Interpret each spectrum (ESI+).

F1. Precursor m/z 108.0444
strong (>30%): 108.0445 [precursor]
medium (5-30%): 96.0445 80.0497 [C5H6N+ (CO lost)] 71.9296
weak (<5%): 72.9376 89.9400 97.0077 53.0391 [C4H5+ (C2HNO lost)] 90.9480 67.0546 81.0702 79.0547 65.0392 106.0050 97.0480
Ion formula C6H6NO+; adduct and structure open. Confidence 0.98. RT = 0.3 min.
Chance of each structure: Pyridine-3-carbaldehyde, O=Cc1cccnc1 as [M+H]+, p=17% | 5-(hydroxymethyl)-1H-pyrrole-2-carbaldehyde, O=Cc1ccc(CO)[nH]1 as [M+H-H2O]+, p=4% | Pyridine-2-carbaldehyde, O=Cc1ccccn1 as [M+H]+, p=4% | 3-(hydroxymethyl)-1H-pyrrole-2-carbaldehyde, O=Cc1[nH]ccc1CO as [M+H-H2O]+, p=4% | 1,4-dihydropyridine-3-carboxylic acid, O=C(O)C1=CNC=CC1 as [M+H-H2O]+, p=4% | not listed, p=67%

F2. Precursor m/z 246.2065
strong (>30%): 246.2065 [precursor] 102.0915 [C5H12NO+ (C8H16O2 lost)]
medium (5-30%): 73.0288 [C3H5O2+ (C10H23NO lost)] 62.0606 [C2H8NO+ (C11H20O2 lost)] 123.1168 [C9H15+ (C4H13NO3 lost)]
weak (<5%): 129.0912 208.8835 103.0756 85.0648 81.0703 106.0862 226.8948 58.9303
Ion formula C13H28NO3+; adduct and structure open. Confidence 0.98. RT = 0.4 min

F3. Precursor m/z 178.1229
strong (>30%): 178.1230 [precursor] 119.0493 [C8H7O+ (C3H9N lost)]
medium (5-30%): 91.0545 [C7H7+ (C4H9NO lost)] 58.0656 [C3H8N+ (C8H8O lost)]
weak (<5%): 88.0216 85.8911
Ion formula C11H16NO+; adduct and structure open. Likely class: Benzene and substituted derivatives. Confidence 1.00. RT = 0.4 min.
Chance of each structure for C11H16NO [M]+: (3-formylphenyl)methyl-trimethylazanium, C[N+](C)(C)Cc1cccc(C=O)c1, p=18% | (2-formylphenyl)methyl-trimethylazanium, C[N+](C)(C)Cc1ccccc1C=O, p=18% | trimethyl(phenacyl)azanium, C[N+](C)(C)CC(=O)c1ccccc1, p=16% | (4-formylphenyl)methyl-trimethylazanium, C[N+](C)(C)Cc1ccc(C=O)cc1, p=4% | not listed, p=44%

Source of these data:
Instrument: Q Exactive
Run type: blank
Dataset: SEED - Saliva Dataset
